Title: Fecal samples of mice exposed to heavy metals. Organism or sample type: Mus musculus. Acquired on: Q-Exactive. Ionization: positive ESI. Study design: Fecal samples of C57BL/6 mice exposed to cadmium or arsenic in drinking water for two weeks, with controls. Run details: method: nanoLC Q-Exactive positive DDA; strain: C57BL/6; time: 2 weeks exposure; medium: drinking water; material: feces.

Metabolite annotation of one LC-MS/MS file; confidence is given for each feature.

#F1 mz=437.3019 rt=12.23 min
419.2932|25.49 [C24H39N2O4+ (H2O lost)] 401.2815|45.90 [C24H37N2O3+ (2 H2O lost)] 360.2537|11.51 [C22H34NO3+ (C2H7NO2 lost)] 342.2436|18.91 [C22H32NO2+ (C2H9NO3 lost)] 289.1795|11.54 [C18H25O3+] 271.1699|44.38 253.1589|53.08 243.1749|27.34 [C17H23O+] 225.1641|30.64 [C17H21+] 215.1076|12.01 [C14H15O2+] 201.0915|12.38 [C13H13O2+] 175.0759|11.87 [C11H11O2+] 157.0989|13.04 149.1327|15.19 [C11H17+] 147.0806|21.64 [C10H11O+] 133.1013|14.84 [C10H13+] 131.1182|58.01 [C6H15N2O+] 121.1016|26.05 [C9H13+] 119.0860|13.20 [C9H11+] 114.0919|100.00 [C6H12NO+] 109.1017|18.84 [C8H13+] 107.0860|22.17 [C8H11+] 99.0811|13.45 [C6H11O+] 95.0863|18.71 [C7H11+] 93.0705|18.91 [C7H9+] 81.0707|25.37 [C6H9+] 72.0816|22.28 [C4H10N+] 70.0660|15.50 [C4H8N+]
Call: Likely formula C24H40N2O5 ([M+H]+, ion C24H41N2O5+). (p = 0.94)

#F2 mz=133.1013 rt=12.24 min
133.1016|100.00 [precursor] 131.0859|3.39 115.0757|2.42 115.0548|3.25 105.0704|58.40 [C8H9+ (C2H4 lost)] 98.0079|2.38 93.0707|2.55 [C7H9+ (C3H4 lost)] 91.0550|15.98 [C7H7+ (C3H6 lost)] 89.0025|4.50 87.0448|7.22 79.0550|2.82 [C6H7+ (C4H6 lost)] 75.0449|3.63 73.0656|20.17 69.0708|2.68 [C5H9+ (C5H4 lost)] 59.0501|54.69 57.0708|18.29 [C4H9+ (C6H4 lost)] 57.0344|3.07 55.0551|2.81 [C4H7+ (C6H6 lost)] 55.0187|3.06
Call: The ion is C10H13+. (p = 1.00)

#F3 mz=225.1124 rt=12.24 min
225.1120|10.49 [precursor] 207.1366|4.98 207.1019|8.94 [C12H15O3+ (H2O lost)] 207.0658|14.60 189.0916|22.91 [C12H13O2+ (2 H2O lost)] 179.1071|9.57 [C11H15O2+ (CH2O2 lost)] 175.0396|9.17 171.0809|5.29 [C12H11O+ (3 H2O lost)] 165.0914|10.22 [C10H13O2+ (C2H4O2 lost)] 161.0964|100.00 [C11H13O+ (CH2O2 + H2O lost)] 147.0808|31.52 [C10H11O+ (C2H6O3 lost)] 143.0859|12.85 [C11H11+ (CH6O4 lost)] 137.0965|6.92 [C9H13O+ (C3H4O3 lost)] 133.1015|20.90 [C10H13+ (C2H4O4 lost)] 123.0809|5.36 [C8H11O+] 121.1016|6.15 [C9H13+] 119.0860|17.27 [C9H11+] 111.0445|5.70 [C6H7O2+] 109.1017|4.72 [C8H13+] 109.0654|5.60 [C7H9O+] 107.0861|6.20 [C8H11+] 105.0704|10.16 [C8H9+] 99.0447|72.90 [C5H7O2+] 97.0654|5.55 [C6H9O+] 95.0861|5.22 [C7H11+] 93.0705|5.39 [C7H9+] 81.0707|6.70 [C6H9+] 71.0500|6.47 [C4H7O+]
Call: The ion is C12H17O4+. (p = 1.00)

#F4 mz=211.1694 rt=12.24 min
193.1594|41.41 [C13H21O+ (H2O lost)] 193.1230|48.17 175.1486|66.55 [C13H19+ (2 H2O lost)] 175.1123|19.41 165.1279|23.72 [C11H17O+ (C2H6O lost)] 153.0552|15.81 151.1486|50.88 [C11H19+ (C2H4O2 lost)] 151.1122|72.51 [C10H15O+ (C3H8O lost)] 149.1331|15.89 [C11H17+ (C2H6O2 lost)] 147.1172|29.74 [C11H15+ (C2H8O2 lost)] 137.0964|27.32 [C9H13O+ (C4H10O lost)] 135.1172|86.18 [C10H15+ (C3H8O2 lost)] 133.1016|67.19 [C10H13+ (C3H10O2 lost)] 123.1173|21.02 [C9H15+ (C4H8O2 lost)] 123.0810|27.25 [C8H11O+ (C5H12O lost)] 121.1017|22.61 [C9H13+ (C4H10O2 lost)] 119.0860|42.43 109.1017|100.00 [C8H13+] 109.0653|23.02 [C7H9O+] 107.0861|36.43 [C8H11+] 105.0705|16.14 [C8H9+] 105.0341|65.48 95.0863|49.56 [C7H11+] 93.0705|18.57 [C7H9+] 83.0863|18.38 [C6H11+] 83.0499|15.58 [C5H7O+] 81.0707|30.59 [C6H9+] 69.0708|25.00 [C5H9+]
Call: Likely formula C13H22O2 ([M+H]+, ion C13H23O2+). (p = 0.80)

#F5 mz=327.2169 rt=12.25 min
291.1960|91.75 273.1854|88.38 177.0914|36.57 175.1124|36.04 137.0965|41.80 [C9H13O+] 135.1173|47.61 [C10H15+] 133.1015|55.91 [C10H13+] 131.0859|44.75 [C10H11+] 125.0965|62.35 [C8H13O+] 123.0809|72.75 [C8H11O+] 121.1016|100.00 [C9H13+] 119.0860|49.98 [C9H11+] 111.0810|45.63 [C7H11O+] 109.1017|46.24 [C8H13+] 109.0654|40.45 [C7H9O+] 107.0861|59.77 [C8H11+] 99.0811|42.11 98.9848|58.79 97.1018|38.04 [C7H13+] 97.0654|48.56 [C6H9O+] 95.0862|69.29 [C7H11+] 95.0498|46.04 [C6H7O+] 93.0705|58.98 [C7H9+] 89.0604|39.43 83.0863|50.39 [C6H11+] 81.0706|64.65 [C6H9+] 79.0550|38.04 [C6H7+] 67.0551|34.38 [C5H7+]
Call: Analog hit: FA 18:3;O2 | [M+H-H2O]+ | delta +34.0055 | +H2O2. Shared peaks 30, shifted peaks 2. Ion formula C18H31O5+. Treat the relationship as a lead only.

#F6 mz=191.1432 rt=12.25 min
191.1434|19.63 [precursor] 173.1331|12.85 [C13H17+ (H2O lost)] 173.0965|9.48 163.1121|11.86 [C11H15O+ (C2H4 lost)] 149.1328|15.73 [C11H17+ (C2H2O lost)] 149.0966|7.56 [C10H13O+ (C3H6 lost)] 146.0604|8.91 145.1016|14.40 [C11H13+ (C2H6O lost)] 137.0964|18.41 [C9H13O+ (C4H6 lost)] 135.1172|5.39 [C10H15+ (C3H4O lost)] 135.0808|12.77 [C9H11O+ (C4H8 lost)] 133.1015|100.00 [C10H13+ (C3H6O lost)] 131.0858|9.80 [C10H11+ (C3H8O lost)] 121.1016|12.38 [C9H13+ (C4H6O lost)] 121.0652|4.86 [C8H9O+ (C5H10 lost)] 117.0705|6.39 [C9H9+ (C4H10O lost)] 109.1018|6.71 [C8H13+ (C5H6O lost)] 108.9049|4.71 107.0860|15.31 [C8H11+ (C5H8O lost)] 105.0705|8.18 [C8H9+ (C5H10O lost)] 99.0811|8.74 [C6H11O+ (C7H8 lost)] 93.0705|4.77 [C7H9+ (C6H10O lost)] 91.0547|4.05 [C7H7+] 71.0864|12.55 [C5H11+] 69.0344|4.84 [C4H5O+] 59.0501|6.33 [C3H7O+]
Call: The ion is C13H19O+. (p = 1.00)

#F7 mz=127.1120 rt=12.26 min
127.1121|16.41 [precursor] 109.1017|52.44 [C8H13+ (H2O lost)] 109.0654|39.40 109.0290|20.61 99.0811|10.87 [C6H11O+ (C2H4 lost)] 99.0443|6.34 87.0448|4.11 85.0655|36.43 [C5H9O+ (C3H6 lost)] 85.0290|4.46 83.0500|11.55 [C5H7O+ (C3H8 lost)] 81.0707|100.00 [C6H9+ (C2H6O lost)] 81.0343|15.12 79.0550|16.65 [C6H7+ (C2H8O lost)] 71.0500|21.09 [C4H7O+ (C4H8 lost)] 69.0707|17.40 [C5H9+ (C3H6O lost)] 69.0344|6.60 [C4H5O+ (C4H10 lost)] 67.0551|33.03 [C5H7+ (C3H8O lost)] 57.0708|18.16 [C4H9+ (C4H6O lost)] 57.0345|16.21 [C3H5O+ (C5H10 lost)] 55.0552|7.75 [C4H7+ (C4H8O lost)]
Call: The ion is C8H15O+. May be an in-source fragment. (p = 1.00)

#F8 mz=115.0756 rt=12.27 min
115.0759|18.01 [precursor] 97.0655|42.80 [C6H9O+ (H2O lost)] 97.0291|4.28 73.0656|18.30 [C4H9O+ (C2H2O lost)] 70.0660|4.44 69.0708|100.00 [C5H9+ (CH2O2 lost)] 69.0345|4.08 [C4H5O+ (C2H6O lost)] 59.0501|19.63 [C3H7O+ (C3H4O lost)] 57.0709|8.37 [C4H9+ (C2H2O2 lost)] 57.0345|9.22 55.0552|19.90 [C4H7+ (C2H4O2 lost)]
Call: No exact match. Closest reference: Mevalolactone, CC1(O)CCOC(=O)C1 ([M+H]+ 131.0703), shifted by -15.9949 (-O). (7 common, 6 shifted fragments) Ion C6H11O2+, neutral C6H10O2. Probably one oxygen fewer (a deoxy form); the site is not known. Treat the relationship as a lead only.

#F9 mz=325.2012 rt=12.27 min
289.1810|18.74 [C18H25O3+ (2 H2O lost)] 261.1858|12.74 [C17H25O2+ (CH2O2 + H2O lost)] 163.1121|21.20 [C11H15O+] 159.1174|13.94 [C12H15+] 149.1329|30.79 [C11H17+] 149.0967|13.05 [C10H13O+] 147.1171|16.20 [C11H15+] 145.1016|14.60 [C11H13+] 139.1120|13.21 [C9H15O+] 135.1172|29.76 [C10H15+] 133.1015|18.91 [C10H13+] 127.0758|21.42 [C7H11O2+] 123.1173|34.38 [C9H15+] 123.0810|20.69 [C8H11O+] 121.1017|36.55 [C9H13+] 119.0860|16.99 [C9H11+] 111.0810|19.18 [C7H11O+] 109.1018|53.12 [C8H13+] 109.0654|31.32 [C7H9O+] 107.0861|31.15 [C8H11+] 97.1018|15.73 [C7H13+] 97.0655|14.97 [C6H9O+] 95.0862|64.36 [C7H11+] 95.0498|100.00 [C6H7O+] 93.0705|49.19 [C7H9+] 83.0863|30.03 [C6H11+] 81.0706|54.05 [C6H9+] 69.0708|31.69 [C5H9+]
Call: The ion is C18H29O5+. (p = 0.98)

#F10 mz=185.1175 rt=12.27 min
185.1175|12.05 [precursor] 167.1435|16.15 167.1071|84.38 [C10H15O2+ (H2O lost)] 167.0707|10.68 149.1329|26.44 149.0965|14.79 [C10H13O+ (2 H2O lost)] 139.1121|100.00 [C9H15O+ (CH2O2 lost)] 125.0966|15.37 [C8H13O+ (C2H4O2 lost)] 125.0602|9.69 [C7H9O2+ (C3H8O lost)] 121.1017|52.78 [C9H13+ (CH2O2 + H2O lost)] 117.9802|14.72 111.0810|29.98 [C7H11O+ (C3H6O2 lost)] 109.1018|12.13 [C8H13+ (C2H4O3 lost)] 109.0655|10.99 [C7H9O+ (C3H8O2 lost)] 107.0861|29.76 [C8H11+ (C2H6O3 lost)] 97.1018|11.97 [C7H13+ (C3H4O3 lost)] 97.0655|18.23 [C6H9O+ (C4H8O2 lost)] 95.0862|12.72 [C7H11+ (C3H6O3 lost)] 93.0706|25.12 [C7H9+ (C3H8O3 lost)] 85.0655|9.80 [C5H9O+] 83.0863|35.50 [C6H11+] 83.0500|27.51 [C5H7O+] 81.0707|21.64 [C6H9+] 79.0550|10.91 [C6H7+] 71.0500|10.44 [C4H7O+] 69.0708|32.06 [C5H9+] 57.0345|10.80 [C3H5O+] 55.0552|9.55 [C4H7+]
Call: Likely formula C10H16O3 ([M+H]+, ion C10H17O3+). (p = 0.91)

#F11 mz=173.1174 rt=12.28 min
173.1181|8.20 [precursor] 155.1069|21.80 [C9H15O2+ (H2O lost)] 155.0709|7.40 146.0605|9.72 137.1324|6.32 137.0965|21.56 [C9H13O+ (2 H2O lost)] 127.1121|57.62 [C8H15O+ (CH2O2 lost)] 127.0759|9.54 [C7H11O2+ (C2H6O lost)] 113.0966|6.00 [C7H13O+ (C2H4O2 lost)] 113.0602|16.46 [C6H9O2+ (C3H8O lost)] 109.1017|100.00 [C8H13+ (CH2O2 + H2O lost)] 109.0656|6.79 [C7H9O+ (C2H8O2 lost)] 99.0810|9.56 [C6H11O+ (C3H6O2 lost)] 97.0654|6.85 [C6H9O+ (C3H8O2 lost)] 95.0862|33.64 [C7H11+ (C2H6O3 lost)] 95.0499|7.78 [C6H7O+ (C3H10O2 lost)] 93.0706|5.67 [C7H9+ (C2H8O3 lost)] 85.1018|6.40 [C6H13+ (C3H4O3 lost)] 85.0655|9.14 [C5H9O+ (C4H8O2 lost)] 83.0863|5.49 [C6H11+ (C3H6O3 lost)] 81.0706|18.70 [C6H9+ (C3H8O3 lost)] 71.0863|9.00 [C5H11+] 71.0500|7.87 [C4H7O+] 69.0708|9.82 [C5H9+] 67.0551|35.45 [C5H7+] 57.0708|6.17 [C4H9+] 57.0345|6.54 [C3H5O+] 55.0552|5.74 [C4H7+]
Call: Likely formula C9H16O3 ([M+H]+, ion C9H17O3+). (p = 0.95)

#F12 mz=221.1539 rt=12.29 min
221.1537|71.53 [precursor] 203.1438|39.31 [C14H19O+ (H2O lost)] 193.1595|71.83 [C13H21O+ (CO lost)] 175.1487|60.94 [C13H19+ (CH2O2 lost)] 175.1123|22.49 [C12H15O+ (C2H6O lost)] 175.0754|21.56 165.0914|51.32 [C10H13O2+ (C4H8 lost)] 163.1120|100.00 [C11H15O+ (C3H6O lost)] 161.1328|87.74 [C12H17+ (C2H4O2 lost)] 161.0965|53.42 [C11H13O+ (C3H8O lost)] 153.0915|27.71 [C9H13O2+ (C5H8 lost)] 147.1173|31.37 [C11H15+ (C3H6O2 lost)] 137.0965|59.86 [C9H13O+ (C5H8O lost)] 133.1016|42.19 [C10H13+ (C4H8O2 lost)] 123.0809|34.74 [C8H11O+ (C6H10O lost)] 121.1017|32.91 [C9H13+] 121.0654|30.64 [C8H9O+] 119.0860|59.33 [C9H11+] 111.0809|62.55 [C7H11O+] 109.1017|50.39 [C8H13+] 107.0861|48.78 [C8H11+] 105.0705|34.45 [C8H9+] 95.0863|29.37 [C7H11+] 93.0706|31.49 [C7H9+] 83.0863|23.94 [C6H11+] 81.0707|29.27 [C6H9+] 69.0708|23.93 [C5H9+] 57.0709|52.98 [C4H9+]
Call: The ion is C14H21O2+. (p = 1.00)

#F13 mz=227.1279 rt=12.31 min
227.1280|22.16 [precursor] 209.1179|18.08 [C12H17O3+ (H2O lost)] 191.1072|33.47 [C12H15O2+ (2 H2O lost)] 181.1228|32.28 [C11H17O2+ (CH2O2 lost)] 169.0864|23.83 [C9H13O3+ (C3H6O lost)] 167.1071|8.91 [C10H15O2+ (C2H4O2 lost)] 167.0708|13.01 [C9H11O3+ (C3H8O lost)] 163.1121|100.00 [C11H15O+ (CH2O2 + H2O lost)] 149.0965|13.71 [C10H13O+ (C2H6O3 lost)] 145.1016|30.59 [C11H13+ (CH6O4 lost)] 135.1172|33.40 [C10H15+ (C2H4O4 lost)] 135.0809|10.31 [C9H11O+ (C3H8O3 lost)] 123.0809|41.77 [C8H11O+] 121.1017|56.35 [C9H13+] 119.0860|13.38 [C9H11+] 113.0603|9.05 [C6H9O2+] 109.1018|25.95 [C8H13+] 109.0654|15.10 [C7H9O+] 107.0861|28.98 [C8H11+] 105.0704|12.90 [C8H9+] 99.0447|16.37 [C5H7O2+] 97.0655|17.24 [C6H9O+] 95.0862|24.54 [C7H11+] 95.0499|9.33 [C6H7O+] 93.0706|18.60 [C7H9+] 85.0656|10.64 [C5H9O+] 81.0707|17.22 [C6H9+] 69.0707|9.22 [C5H9+]
Call: Likely formula C12H18O4 ([M+H]+, ion C12H19O4+). (p = 0.82)

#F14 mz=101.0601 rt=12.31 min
101.0603|37.23 [precursor] 83.0499|90.72 [C5H7O+ (H2O lost)] 59.0613|10.12 59.0501|31.67 [C3H7O+ (C2H2O lost)] 55.0552|100.00 [C4H7+ (CH2O2 lost)]
Call: The ion is C5H9O2+. Likely class: Lactones. (p = 1.00)

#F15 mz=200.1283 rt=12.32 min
200.1285|42.19 [precursor] 182.1178|4.79 [C10H16NO2+ (H2O lost)] 154.1229|100.00 [C9H16NO+ (CH2O2 lost)] 130.0867|6.28 [C6H12NO2+ (C4H6O lost)] 98.0607|5.84 [C5H8NO+] 89.0604|20.62 [C4H9O2+] 88.0764|5.26 [C4H10NO+] 84.0815|53.32 [C5H10N+] 71.0500|29.86 [C4H7O+] 69.0708|4.26 [C5H9+] 57.0708|5.68 [C4H9+]
Call: The ion is C10H18NO3+. (p = 1.00)

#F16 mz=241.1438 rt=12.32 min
223.1334|74.71 [C13H19O3+ (H2O lost)] 205.1229|23.10 [C13H17O2+ (2 H2O lost)] 195.1385|100.00 [C12H19O2+ (CH2O2 lost)] 187.1486|13.38 177.1638|16.71 177.1279|88.82 [C12H17O+ (CH2O2 + H2O lost)] 167.1435|51.86 [C11H19O+ (C2H2O3 lost)] 165.0916|35.45 163.1121|16.03 [C11H15O+ (C2H6O3 lost)] 161.1329|12.48 [C12H17+ (CH4O4 lost)] 159.1173|41.99 [C12H15+ (CH6O4 lost)] 149.1330|15.65 [C11H17+ (C2H4O4 lost)] 145.1016|11.79 [C11H13+ (C2H8O4 lost)] 137.0965|23.05 [C9H13O+] 135.1173|27.44 [C10H15+] 123.0809|32.23 [C8H11O+] 121.1017|41.58 [C9H13+] 119.0860|23.77 [C9H11+] 113.0603|55.57 [C6H9O2+] 111.0810|24.30 [C7H11O+] 111.0446|12.49 109.1018|20.52 [C8H13+] 107.0861|24.21 [C8H11+] 95.0862|27.49 [C7H11+] 93.0706|20.04 [C7H9+] 83.0863|24.52 [C6H11+] 81.0707|20.10 [C6H9+] 69.0708|14.37 [C5H9+]
Call: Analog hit: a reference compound | CC(C(=O)O)=C1CCC2(C)CCC(O)C(C)C2C1=O | [M+H]+ | delta -26.0157 | -C2H2. (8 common, 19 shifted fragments) Ion C13H21O4+, neutral C13H20O4. The formula is firmer than the structure.

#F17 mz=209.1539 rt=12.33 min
209.1536|21.69 [precursor] 191.1436|38.87 [C13H19O+ (H2O lost)] 191.1072|24.32 177.0552|14.04 173.1329|19.38 [C13H17+ (2 H2O lost)] 163.1120|39.77 [C11H15O+ (C2H6O lost)] 153.0915|14.44 [C9H13O2+ (C4H8 lost)] 151.1122|20.50 [C10H15O+ (C3H6O lost)] 149.1328|26.66 [C11H17+ (C2H4O2 lost)] 149.0965|22.83 [C10H13O+ (C3H8O lost)] 149.0601|37.72 145.1017|22.09 [C11H13+ (C2H8O2 lost)] 137.0965|86.33 [C9H13O+ (C4H8O lost)] 135.1172|17.52 [C10H15+ (C3H6O2 lost)] 135.0809|41.14 [C9H11O+ (C4H10O lost)] 133.1016|100.00 [C10H13+ (C3H8O2 lost)] 123.0809|18.68 [C8H11O+ (C5H10O lost)] 121.1016|38.94 [C9H13+ (C4H8O2 lost)] 121.0653|27.49 [C8H9O+ (C5H12O lost)] 109.1018|29.52 [C8H13+] 109.0654|64.21 [C7H9O+] 107.0861|41.70 [C8H11+] 106.0658|15.17 105.0704|17.55 [C8H9+] 95.0862|18.21 [C7H11+] 95.0498|16.06 [C6H7O+] 93.0706|20.14 [C7H9+] 81.0706|18.07 [C6H9+]
Call: The ion is C13H21O2+. (p = 1.00)

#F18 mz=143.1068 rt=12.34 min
143.1070|25.05 [precursor] 128.0624|4.38 125.0966|39.21 [C8H13O+ (H2O lost)] 125.0713|16.44 125.0602|16.43 125.0237|4.18 107.0861|19.26 [C8H11+ (2 H2O lost)] 101.0604|4.36 [C5H9O2+ (C3H6 lost)] 97.1018|94.38 [C7H13+ (CH2O2 lost)] 97.0655|40.41 [C6H9O+ (C2H6O lost)] 97.0404|6.87 85.0655|100.00 [C5H9O+ (C3H6O lost)] 85.0293|7.26 [C4H5O2+ (C4H10 lost)] 84.0453|6.09 83.0863|82.08 [C6H11+ (C2H4O2 lost)] 83.0499|17.15 [C5H7O+ (C3H8O lost)] 81.0708|11.68 [C6H9+ (C2H6O2 lost)] 79.0551|12.13 [C6H7+ (C2H8O2 lost)] 73.0657|8.25 [C4H9O+ (C4H6O lost)] 71.0500|19.63 [C4H7O+ (C4H8O lost)] 69.0708|44.07 [C5H9+ (C3H6O2 lost)] 69.0344|18.88 [C4H5O+ (C4H10O lost)] 67.0551|13.82 [C5H7+ (C3H8O2 lost)] 59.0501|13.00 [C3H7O+ (C5H8O lost)] 57.0709|9.28 [C4H9+ (C4H6O2 lost)] 55.0552|62.89 [C4H7+ (C4H8O2 lost)] 55.0188|6.95 [C3H3O+ (C5H12O lost)] 54.0348|9.36
Call: Likely formula C8H14O2 ([M+H]+, ion C8H15O2+). (p = 0.83)

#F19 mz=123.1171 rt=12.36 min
123.1173|40.70 [precursor] 105.0704|6.65 105.0341|6.45 95.0862|40.73 [C7H11+ (C2H4 lost)] 95.0499|38.26 93.0707|5.75 [C7H9+ (C2H6 lost)] 81.0707|100.00 [C6H9+ (C3H6 lost)] 79.0550|50.35 [C6H7+ (C3H8 lost)] 79.0187|4.87 67.0552|41.88 [C5H7+ (C4H8 lost)] 55.0553|5.54 [C4H7+ (C5H8 lost)]
Call: The ion is C9H15+. (p = 1.00)

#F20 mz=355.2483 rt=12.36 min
319.2304|46.53 301.2173|49.06 [C20H29O2+ (3 H2O lost)] 213.1643|82.21 199.1490|36.71 183.1384|73.04 [C11H19O2+] 173.1328|35.94 [C13H17+] 161.1328|41.08 [C12H17+] 159.1171|68.43 [C12H15+] 153.0914|44.47 [C9H13O2+] 147.1171|56.17 [C11H15+] 145.1016|56.75 [C11H13+] 137.1330|39.41 [C10H17+] 137.0964|38.83 [C9H13O+] 135.1172|52.89 [C10H15+] 133.1016|55.11 [C10H13+] 123.1173|55.98 [C9H15+] 123.0810|50.89 [C8H11O+] 121.1016|69.54 [C9H13+] 119.0860|57.31 [C9H11+] 109.1017|90.61 [C8H13+] 109.0654|44.41 [C7H9O+] 107.0861|82.93 [C8H11+] 105.0705|40.69 [C8H9+] 99.0447|76.21 [C5H7O2+] 95.0862|85.21 [C7H11+] 93.0706|56.09 [C7H9+] 81.0707|100.00 [C6H9+] 71.0500|43.66 [C4H7O+]
Call: The ion is C20H35O5+. Likely class: Prenol lipids. (p = 0.99)
